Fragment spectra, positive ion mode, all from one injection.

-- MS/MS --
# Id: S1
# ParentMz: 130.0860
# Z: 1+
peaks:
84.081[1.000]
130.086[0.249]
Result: Likely formula C6H11NO2 ([M+H]+, ion C6H12NO2+). (p = 0.96). Retention 13.5 min. Collision energy 50.
Peak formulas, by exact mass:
  m/z 130.086 precursor
  m/z 84.081 C5H10N+ (CH2O2 lost)
Chance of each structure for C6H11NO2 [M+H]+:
  34% Pipecolic acid, O=C(O)C1CCCCN1
  66% not listed

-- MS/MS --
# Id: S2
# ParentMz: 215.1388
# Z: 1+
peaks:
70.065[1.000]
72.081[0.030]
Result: Level 2: H-Pro-Val-OH | C10H18N2O3 | [M+H]+ | CC(C)C(NC(=O)C1CCCN1)C(=O)O. Retention 13.5 min. Collision energy 50.
Peak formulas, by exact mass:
  m/z 72.081 C4H10N+ valine immonium
  m/z 70.065 C4H8N+ pyrrolinium (proline/pyrrolidine immonium)

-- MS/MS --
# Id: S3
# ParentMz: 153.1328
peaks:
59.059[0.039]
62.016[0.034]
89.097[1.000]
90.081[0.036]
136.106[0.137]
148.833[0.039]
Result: Not annotated. Retention 13.5 min. Collision energy 50.

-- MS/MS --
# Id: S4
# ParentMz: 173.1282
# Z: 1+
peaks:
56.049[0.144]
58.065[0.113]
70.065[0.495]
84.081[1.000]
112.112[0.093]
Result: Composition C8H17N2O2+; not identified further. Possibly formed in the source. (p = 1.00). Retention 13.5 min. Collision energy 50.
Peak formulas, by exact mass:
  m/z 112.112 C7H14N+ (CH3NO2 lost)
  m/z 84.081 C5H10N+ (C3H7NO2 lost)
  m/z 70.065 C4H8N+
  m/z 58.065 C3H8N+
  m/z 56.049 C3H6N+

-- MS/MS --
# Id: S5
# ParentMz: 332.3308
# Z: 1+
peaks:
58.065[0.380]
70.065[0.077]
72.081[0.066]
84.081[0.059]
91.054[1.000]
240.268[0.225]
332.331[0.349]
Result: Composition C23H42N+; not identified further. Likely class: Benzene and substituted derivatives. (p = 1.00). Retention 13.5 min. Collision energy 50.
Peak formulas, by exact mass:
  m/z 332.331 precursor
  m/z 240.268 C16H34N+ (C7H8 lost)
  m/z 91.054 C7H7+
  m/z 84.081 C5H10N+
  m/z 72.081 C4H10N+
  m/z 70.065 C4H8N+
  m/z 58.065 C3H8N+

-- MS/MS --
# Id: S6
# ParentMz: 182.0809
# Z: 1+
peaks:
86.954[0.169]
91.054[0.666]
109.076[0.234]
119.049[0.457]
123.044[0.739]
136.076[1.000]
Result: C9H11NO3, seen as [M+H]+; assigned to Tyrosine, NC(Cc1ccc(O)cc1)C(=O)O. (p = 0.92). Retention 13.5 min. Collision energy 50.
Peak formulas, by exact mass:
  m/z 136.076 C8H10NO+ tyrosine immonium
  m/z 123.044 C7H7O2+ (C2H5NO lost)
  m/z 119.049 C8H7O+ (CH5NO2 lost)
  m/z 91.054 C7H7+ benzyl/tropylium
Chance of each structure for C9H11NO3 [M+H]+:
  92% Tyrosine, NC(Cc1ccc(O)cc1)C(=O)O
  8% not listed

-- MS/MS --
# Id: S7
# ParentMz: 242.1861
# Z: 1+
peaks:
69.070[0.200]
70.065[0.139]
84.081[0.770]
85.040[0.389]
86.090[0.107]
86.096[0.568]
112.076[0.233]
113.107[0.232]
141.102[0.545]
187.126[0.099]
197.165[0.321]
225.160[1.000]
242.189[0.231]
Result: Likely formula C12H23N3O2 ([M+H]+, ion C12H24N3O2+). (p = 0.74). Retention 13.5 min. Collision energy 50.
Peak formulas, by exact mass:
  m/z 242.189 precursor
  m/z 225.160 C12H21N2O2+ (NH3 lost)
  m/z 197.165 C11H21N2O+ (CH3NO lost)
  m/z 141.102 C7H13N2O+
  m/z 113.107 C6H13N2+
  m/z 112.076 C6H10NO+
  m/z 86.096 C5H12N+
  m/z 85.040 C3H5N2O+
  m/z 84.081 C5H10N+
  m/z 70.065 C4H8N+
  m/z 69.070 C5H9+
Chance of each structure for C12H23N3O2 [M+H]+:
  34% 3-(4-aminobutyl)-6-(2-methylpropyl)piperazine-2,5-dione, CC(C)CC1NC(=O)C(CCCCN)NC1=O
  12% 3-(4-aminobutyl)-6-[(2S)-butan-2-yl]piperazine-2,5-dione, CCC(C)C1NC(=O)C(CCCCN)NC1=O (in silico)
  54% not listed

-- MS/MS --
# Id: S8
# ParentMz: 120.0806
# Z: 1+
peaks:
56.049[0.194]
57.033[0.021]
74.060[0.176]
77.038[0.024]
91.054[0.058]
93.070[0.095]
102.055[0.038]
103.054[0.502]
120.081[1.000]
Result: Composition C8H10N+; not identified further. Possibly formed in the source. (p = 1.00). Retention 13.4 min. Collision energy 50.
Peak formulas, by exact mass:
  m/z 120.081 precursor
  m/z 103.054 C8H7+ (NH3 lost)
  m/z 93.070 C7H9+ (HCN lost)
  m/z 91.054 C7H7+ (CH3N lost)
  m/z 77.038 C6H5+ (C2H5N lost)
  m/z 56.049 C3H6N+ (C5H4 lost)

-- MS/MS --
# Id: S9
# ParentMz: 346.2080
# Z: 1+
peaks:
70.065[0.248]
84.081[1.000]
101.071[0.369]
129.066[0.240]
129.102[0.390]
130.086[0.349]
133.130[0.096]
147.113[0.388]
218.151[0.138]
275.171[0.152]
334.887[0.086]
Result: Likely formula C14H27N5O5 ([M+H]+, ion C14H28N5O5+). (p = 0.99). Retention 13.4 min. Collision energy 50.
Peak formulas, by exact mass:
  m/z 275.171 C11H23N4O4+ (C3H5NO lost)
  m/z 147.113 C6H15N2O2+
  m/z 130.086 C6H12NO2+
  m/z 129.102 C6H13N2O+
  m/z 129.066 C5H9N2O2+
  m/z 101.071 C4H9N2O+
  m/z 84.081 C5H10N+
  m/z 70.065 C4H8N+
Chance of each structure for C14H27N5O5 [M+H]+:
  18% CC(N)C(=O)NCC(=O)NC(C)C(=O)NC(CCCCN)C(=O)O (in silico)
  82% not listed

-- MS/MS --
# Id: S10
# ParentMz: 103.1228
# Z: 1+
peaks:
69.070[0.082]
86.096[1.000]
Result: C5H14N2, seen as [M+H]+; assigned to Cadaverine, NCCCCCN. (p = 0.91). Retention 13.5 min. Collision energy 50.
Peak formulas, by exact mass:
  m/z 86.096 C5H12N+ (NH3 lost)
Chance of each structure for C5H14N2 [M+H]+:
  91% Cadaverine, NCCCCCN
  9% not listed

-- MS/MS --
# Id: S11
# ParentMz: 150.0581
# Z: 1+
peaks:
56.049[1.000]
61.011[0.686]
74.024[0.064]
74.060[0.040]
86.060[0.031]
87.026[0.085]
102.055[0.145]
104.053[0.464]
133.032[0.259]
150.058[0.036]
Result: Level 2: Methionine | C5H11NO2S | [M+H]+ | CSCCC(N)C(=O)O Stereochemistry is not determined. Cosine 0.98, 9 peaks. Retention 13.5 min. Collision energy 50.
Peak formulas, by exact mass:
  m/z 150.058 precursor
  m/z 133.032 C5H9O2S+ (NH3 lost)
  m/z 104.053 C4H10NS+ (CH2O2 lost)
  m/z 102.055 C4H8NO2+ (CH4S lost)
  m/z 87.026 C4H7S+ (CH5NO2 lost)
  m/z 74.060 C3H8NO+ (C2H4OS lost)
  m/z 74.024 C2H4NO2+ (C3H8S lost)
  m/z 61.011 C2H5S+ (C3H7NO2 lost)
  m/z 56.049 C3H6N+ (C2H6O2S lost)

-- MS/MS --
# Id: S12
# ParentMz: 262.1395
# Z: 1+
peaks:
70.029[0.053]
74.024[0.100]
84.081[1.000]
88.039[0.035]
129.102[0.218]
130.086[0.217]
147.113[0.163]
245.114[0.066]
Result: Likely formula C10H19N3O5 ([M+H]+, ion C10H20N3O5+). Likely class: Carboxylic acids and derivatives. (p = 1.00). Retention 13.4 min. Collision energy 50.
Peak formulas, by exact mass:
  m/z 147.113 C6H15N2O2+
  m/z 130.086 C6H12NO2+
  m/z 129.102 C6H13N2O+
  m/z 84.081 C5H10N+
  m/z 74.024 C2H4NO2+
  m/z 70.029 C3H4NO+
Chance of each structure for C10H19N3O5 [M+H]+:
  48% Aspartylysine, NCCCCC(NC(=O)CC(N)C(=O)O)C(=O)O
  3% Alpha-Aspartyl-lysine, NCCCCC(NC(=O)C(N)CC(=O)O)C(=O)O
  49% not listed

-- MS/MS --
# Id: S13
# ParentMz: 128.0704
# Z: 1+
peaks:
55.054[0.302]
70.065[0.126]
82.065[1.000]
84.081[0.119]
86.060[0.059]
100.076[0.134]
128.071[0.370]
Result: Composition C6H10NO2+; not identified further. (p = 1.00). Retention 13.5 min. Collision energy 50.
Peak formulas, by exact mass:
  m/z 128.071 precursor
  m/z 100.076 C5H10NO+ (CO lost)
  m/z 86.060 C4H8NO+ (C2H2O lost)
  m/z 84.081 C5H10N+ (CO2 lost)
  m/z 82.065 C5H8N+ (CH2O2 lost)
  m/z 70.065 C4H8N+ (C2H2O2 lost)
  m/z 55.054 C4H7+ (C2H3NO2 lost)

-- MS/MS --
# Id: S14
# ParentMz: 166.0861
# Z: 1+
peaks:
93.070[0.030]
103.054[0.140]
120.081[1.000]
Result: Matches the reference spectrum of Phenylalanine. Formula C9H11NO2, ion [M+H]+, structure NC(Cc1ccccc1)C(=O)O. Regioisomers cannot be ruled out by MS2. Retention 13.5 min. Collision energy 50.
Peak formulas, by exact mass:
  m/z 120.081 C8H10N+ (CH2O2 lost)
  m/z 103.054 C8H7+ (CH5NO2 lost)
  m/z 93.070 C7H9+ (C2H3NO2 lost)

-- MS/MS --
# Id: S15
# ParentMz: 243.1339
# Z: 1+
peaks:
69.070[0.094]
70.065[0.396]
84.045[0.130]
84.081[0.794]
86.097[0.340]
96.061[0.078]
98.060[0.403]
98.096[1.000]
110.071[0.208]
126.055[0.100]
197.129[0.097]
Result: Composition C11H19N2O4+; not identified further. (p = 0.99). Retention 13.5 min. Collision energy 50.
Peak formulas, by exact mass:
  m/z 126.055 C6H8NO2+
  m/z 98.096 C6H12N+
  m/z 98.060 C5H8NO+
  m/z 86.097 C5H12N+
  m/z 84.081 C5H10N+
  m/z 84.045 C4H6NO+
  m/z 70.065 C4H8N+
  m/z 69.070 C5H9+

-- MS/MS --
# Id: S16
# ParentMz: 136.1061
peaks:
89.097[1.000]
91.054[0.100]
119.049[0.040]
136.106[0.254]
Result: Not annotated. Retention 13.4 min. Collision energy 50.

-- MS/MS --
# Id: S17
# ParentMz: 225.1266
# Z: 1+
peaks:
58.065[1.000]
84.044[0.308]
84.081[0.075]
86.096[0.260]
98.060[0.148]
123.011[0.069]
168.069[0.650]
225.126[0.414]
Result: Composition C8H21N2O3S+; not identified further. (p = 1.00). Retention 13.5 min. Collision energy 50.
Peak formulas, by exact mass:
  m/z 225.126 precursor
  m/z 168.069 C5H14NO3S+ (C3H7N lost)
  m/z 123.011 C3H7O3S+
  m/z 98.060 C5H8NO+
  m/z 86.096 C5H12N+
  m/z 84.081 C5H10N+
  m/z 84.044 C4H6NO+
  m/z 58.065 C3H8N+
Chance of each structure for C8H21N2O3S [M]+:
  30% 3-aminopropyl-dimethyl-(3-sulfopropyl)azanium, C[N+](C)(CCCN)CCCS(=O)(=O)O
  70% not listed

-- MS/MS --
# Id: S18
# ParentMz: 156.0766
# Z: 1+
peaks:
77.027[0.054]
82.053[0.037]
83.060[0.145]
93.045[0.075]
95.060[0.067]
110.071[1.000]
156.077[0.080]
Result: Neutral formula C6H9N3O2 ([M+H]+); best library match histidine, SMILES NC(Cc1cnc[nH]1)C(=O)O. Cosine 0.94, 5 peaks. Retention 13.5 min. Collision energy 50.
Peak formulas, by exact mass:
  m/z 156.077 precursor
  m/z 110.071 C5H8N3+ histidine immonium
  m/z 95.060 C5H7N2+ (CH3NO2 lost)
  m/z 93.045 C5H5N2+ (CH5NO2 lost)
  m/z 83.060 C4H7N2+ (*Cc1cnc[nH]1)

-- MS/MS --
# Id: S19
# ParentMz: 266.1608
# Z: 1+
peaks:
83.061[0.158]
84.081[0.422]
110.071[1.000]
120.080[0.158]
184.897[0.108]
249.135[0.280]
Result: Composition C12H20N5O2+; not identified further. Likely class: Carboxylic acids and derivatives. (p = 0.95). Retention 13.4 min. Collision energy 50.
Peak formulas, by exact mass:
  m/z 249.135 C12H17N4O2+ (NH3 lost)
  m/z 120.080 C8H10N+
  m/z 110.071 C5H8N3+
  m/z 84.081 C5H10N+
  m/z 83.061 C4H7N2+

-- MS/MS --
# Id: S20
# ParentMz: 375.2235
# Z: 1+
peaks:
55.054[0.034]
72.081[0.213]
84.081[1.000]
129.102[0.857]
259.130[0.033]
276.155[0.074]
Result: Likely formula C16H30N4O6 ([M+H]+, ion C16H31N4O6+). (p = 0.98). Retention 13.4 min. Collision energy 50.
Peak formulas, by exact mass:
  m/z 276.155 C11H22N3O5+ (C5H9NO lost)
  m/z 129.102 C6H13N2O+
  m/z 84.081 C5H10N+
  m/z 72.081 C4H10N+
Chance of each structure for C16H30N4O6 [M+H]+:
  49% Lys-Glu-Val, CC(C)C(NC(=O)C(CCC(=O)O)NC(=O)C(N)CCCCN)C(=O)O
  4% Glu-Lys-Val, CC(C)C(NC(=O)C(CCCCN)NC(=O)C(N)CCC(=O)O)C(=O)O
  47% not listed

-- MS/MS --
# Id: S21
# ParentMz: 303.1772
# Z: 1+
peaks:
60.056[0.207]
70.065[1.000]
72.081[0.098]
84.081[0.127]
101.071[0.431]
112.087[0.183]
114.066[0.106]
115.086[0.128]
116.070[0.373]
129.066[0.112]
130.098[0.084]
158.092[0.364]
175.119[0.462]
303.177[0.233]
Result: Composition C11H23N6O4+; not identified further. (p = 1.00). Retention 13.4 min. Collision energy 50.
Peak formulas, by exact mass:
  m/z 303.177 precursor
  m/z 175.119 C6H15N4O2+
  m/z 158.092 C6H12N3O2+
  m/z 130.098 C5H12N3O+
  m/z 129.066 C5H9N2O2+
  m/z 116.070 C5H10NO2+
  m/z 115.086 C5H11N2O+
  m/z 114.066 C4H8N3O+
  m/z 112.087 C5H10N3+
  m/z 101.071 C4H9N2O+
  m/z 84.081 C5H10N+
  m/z 72.081 C4H10N+
  m/z 70.065 C4H8N+

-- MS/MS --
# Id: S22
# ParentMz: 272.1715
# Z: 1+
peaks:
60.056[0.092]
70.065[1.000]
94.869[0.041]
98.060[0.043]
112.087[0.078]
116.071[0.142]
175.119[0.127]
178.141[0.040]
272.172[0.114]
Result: Likely formula C11H21N5O3 ([M+H]+, ion C11H22N5O3+). Likely class: Carboxylic acids and derivatives. (p = 0.99). Retention 13.5 min. Collision energy 50.
Peak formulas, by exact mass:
  m/z 272.172 precursor
  m/z 175.119 C6H15N4O2+ (C5H7NO lost)
  m/z 116.071 C5H10NO2+
  m/z 112.087 C5H10N3+
  m/z 98.060 C5H8NO+
  m/z 70.065 C4H8N+
Chance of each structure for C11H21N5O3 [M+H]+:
  40% NC(N)=NCCCC(N)C(=O)N1CCCC1C(=O)O
  7% Prolylarginine, N=C(N)NCCCC(NC(=O)C1CCCN1)C(=O)O
  53% not listed

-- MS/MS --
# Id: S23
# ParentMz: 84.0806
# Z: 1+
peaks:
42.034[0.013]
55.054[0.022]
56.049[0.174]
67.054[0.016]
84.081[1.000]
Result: Composition C5H10N+; not identified further. Possibly formed in the source. (p = 1.00). Retention 13.5 min. Collision energy 50.
Peak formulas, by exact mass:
  m/z 84.081 precursor
  m/z 67.054 C5H7+ (NH3 lost)
  m/z 56.049 C3H6N+ (C2H4 lost)
  m/z 55.054 C4H7+ (CH3N lost)
  m/z 42.034 C2H4N+ (C3H6 lost)

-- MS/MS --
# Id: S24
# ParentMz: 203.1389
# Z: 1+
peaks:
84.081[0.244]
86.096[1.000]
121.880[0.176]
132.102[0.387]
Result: Likely formula C9H18N2O3 ([M+H]+, ion C9H19N2O3+). Likely class: Carboxylic acids and derivatives. (p = 0.97). Retention 13.5 min. Collision energy 50.
Peak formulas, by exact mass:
  m/z 132.102 C6H14NO2+ (C3H5NO lost)
  m/z 86.096 C5H12N+
  m/z 84.081 C5H10N+
Chance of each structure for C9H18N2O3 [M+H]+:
  39% Ala-Leu, CC(C)CC(NC(=O)C(C)N)C(=O)O
  10% Ala-Ile, CCC(C)C(NC(=O)C(C)N)C(=O)O
  51% not listed

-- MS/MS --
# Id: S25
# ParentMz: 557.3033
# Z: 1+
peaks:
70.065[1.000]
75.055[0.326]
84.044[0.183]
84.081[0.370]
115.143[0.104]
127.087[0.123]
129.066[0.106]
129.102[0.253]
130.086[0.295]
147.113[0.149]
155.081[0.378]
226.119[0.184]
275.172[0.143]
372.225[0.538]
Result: Likely formula C23H40N8O8 ([M+H]+, ion C23H41N8O8+). (p = 0.98). Retention 13.5 min. Collision energy 50.
Peak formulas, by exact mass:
  m/z 372.225 C18H32N2O6+•
  m/z 155.081 C7H11N2O2+
  m/z 147.113 C6H15N2O2+
  m/z 130.086 C6H12NO2+
  m/z 129.102 C6H13N2O+
  m/z 129.066 C5H9N2O2+
  m/z 127.087 C6H11N2O+
  m/z 84.081 C5H10N+
  m/z 84.044 C4H6NO+
  m/z 75.055 C2H7N2O+
  m/z 70.065 C4H8N+
Chance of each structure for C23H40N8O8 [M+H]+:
  16% CC(NC(=O)CNC(=O)C1CCCN1C(=O)C(CCC(N)=O)NC(=O)CN)C(=O)NC(CCCCN)C(=O)O (in silico)
  84% not listed

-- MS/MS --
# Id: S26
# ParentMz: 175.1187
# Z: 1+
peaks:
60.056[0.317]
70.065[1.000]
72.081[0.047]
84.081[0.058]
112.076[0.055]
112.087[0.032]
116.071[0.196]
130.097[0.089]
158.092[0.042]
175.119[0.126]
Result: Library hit: Arginine; C6H14N4O2; [M+H]+; N=C(N)NCCCC(N)C(=O)O. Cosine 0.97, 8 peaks. Retention 13.5 min. Collision energy 50.
Peak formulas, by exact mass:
  m/z 175.119 precursor
  m/z 158.092 C6H12N3O2+ (NH3 lost)
  m/z 130.097 C5H12N3O+ (CH3NO lost)
  m/z 116.071 C5H10NO2+ (*CCCC(N)C(=O)O)
  m/z 112.087 C5H10N3+ (CH5NO2 lost)
  m/z 72.081 C4H10N+
  m/z 70.065 C4H8N+

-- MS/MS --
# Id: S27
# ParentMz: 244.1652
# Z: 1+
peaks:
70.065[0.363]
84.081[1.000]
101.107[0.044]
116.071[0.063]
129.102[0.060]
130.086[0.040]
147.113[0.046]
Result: Composition C11H22N3O3+; not identified further. (p = 1.00). Retention 13.4 min. Collision energy 50.
Peak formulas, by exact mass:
  m/z 147.113 C6H15N2O2+ (C5H7NO lost)
  m/z 129.102 C6H13N2O+
  m/z 116.071 C5H10NO2+
  m/z 101.107 C5H13N2+
  m/z 84.081 C5H10N+
  m/z 70.065 C4H8N+

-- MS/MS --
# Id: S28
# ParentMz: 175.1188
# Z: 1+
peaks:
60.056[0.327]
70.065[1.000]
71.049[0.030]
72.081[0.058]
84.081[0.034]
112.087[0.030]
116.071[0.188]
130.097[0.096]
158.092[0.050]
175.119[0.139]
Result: [M+H]+, C6H14N4O2, N=C(N)NCCCC(N)C(=O)O, Arginine [level 2] No standard was run, so an isomer is possible. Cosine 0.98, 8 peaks. Retention 13.4 min. Collision energy 50.
Peak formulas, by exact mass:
  m/z 175.119 precursor
  m/z 158.092 C6H12N3O2+ (NH3 lost)
  m/z 130.097 C5H12N3O+ (CH3NO lost)
  m/z 116.071 C5H10NO2+ (*CCCC(N)C(=O)O)
  m/z 112.087 C5H10N3+ (CH5NO2 lost)
  m/z 72.081 C4H10N+
  m/z 71.049 C4H7O+
  m/z 70.065 C4H8N+

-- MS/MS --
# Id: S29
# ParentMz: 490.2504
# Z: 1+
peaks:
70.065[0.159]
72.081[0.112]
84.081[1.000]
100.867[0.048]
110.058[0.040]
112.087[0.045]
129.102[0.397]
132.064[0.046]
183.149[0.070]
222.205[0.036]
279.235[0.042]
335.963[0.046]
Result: Likely formula C20H35N5O9 ([M+H]+, ion C20H36N5O9+). (p = 0.98). Retention 13.5 min. Collision energy 50.
Peak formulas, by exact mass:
  m/z 183.149 C10H19N2O+
  m/z 129.102 C6H13N2O+
  m/z 112.087 C5H10N3+
  m/z 84.081 C5H10N+
  m/z 72.081 C4H10N+
  m/z 70.065 C4H8N+

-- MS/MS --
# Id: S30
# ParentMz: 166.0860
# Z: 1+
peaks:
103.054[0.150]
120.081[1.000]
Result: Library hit: Phenylalanine; C9H11NO2; [M+H]+; NC(Cc1ccccc1)C(=O)O. Regioisomers cannot be ruled out by MS2. Retention 13.4 min. Collision energy 50.
Peak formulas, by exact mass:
  m/z 120.081 C8H10N+ (CH2O2 lost)
  m/z 103.054 C8H7+ (CH5NO2 lost)

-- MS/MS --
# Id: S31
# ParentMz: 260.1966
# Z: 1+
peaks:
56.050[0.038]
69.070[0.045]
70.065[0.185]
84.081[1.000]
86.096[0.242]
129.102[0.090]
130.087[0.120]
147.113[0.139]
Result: Likely formula C12H25N3O3 ([M+H]+, ion C12H26N3O3+). (p = 0.98). Retention 13.5 min. Collision energy 50.
Peak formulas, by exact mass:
  m/z 147.113 C6H15N2O2+
  m/z 130.087 C6H12NO2+
  m/z 129.102 C6H13N2O+
  m/z 86.096 C5H12N+
  m/z 84.081 C5H10N+
  m/z 70.065 C4H8N+
  m/z 69.070 C5H9+

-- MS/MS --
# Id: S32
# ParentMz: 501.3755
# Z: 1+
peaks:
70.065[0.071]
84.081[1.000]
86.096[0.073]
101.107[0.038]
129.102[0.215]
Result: Composition C24H49N6O5+; not identified further. Likely class: Polypeptides. (p = 0.99). Retention 13.5 min. Collision energy 50.
Peak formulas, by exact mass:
  m/z 129.102 C6H13N2O+
  m/z 86.096 C5H12N+
  m/z 84.081 C5H10N+
  m/z 70.065 C4H8N+

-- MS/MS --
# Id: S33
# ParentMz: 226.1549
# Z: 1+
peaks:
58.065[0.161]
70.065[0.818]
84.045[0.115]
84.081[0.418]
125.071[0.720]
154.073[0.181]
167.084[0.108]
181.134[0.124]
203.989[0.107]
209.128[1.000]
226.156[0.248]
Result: Likely formula C11H19N3O2 ([M+H]+, ion C11H20N3O2+). (p = 0.81). Retention 13.4 min. Collision energy 50.
Peak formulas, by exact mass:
  m/z 226.156 precursor
  m/z 209.128 C11H17N2O2+ (NH3 lost)
  m/z 181.134 C10H17N2O+ (CH3NO lost)
  m/z 154.073 C7H10N2O2+•
  m/z 125.071 C6H9N2O+
  m/z 84.081 C5H10N+
  m/z 84.045 C4H6NO+
  m/z 70.065 C4H8N+
  m/z 58.065 C3H8N+
Chance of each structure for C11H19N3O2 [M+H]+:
  30% NCCCCC1NC(=O)C2CCCN2C1=O
  70% not listed

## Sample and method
Source: Escherichia coli
MS platform: Thermo Orbitrap Exploris 240
Sample metadata: treatment: untreated growth control; strain: clinical isolate; material: culture supernatant; time: 2 h; timepoint: 2h; sample source: E coli bacteria medium supernatant
Dataset: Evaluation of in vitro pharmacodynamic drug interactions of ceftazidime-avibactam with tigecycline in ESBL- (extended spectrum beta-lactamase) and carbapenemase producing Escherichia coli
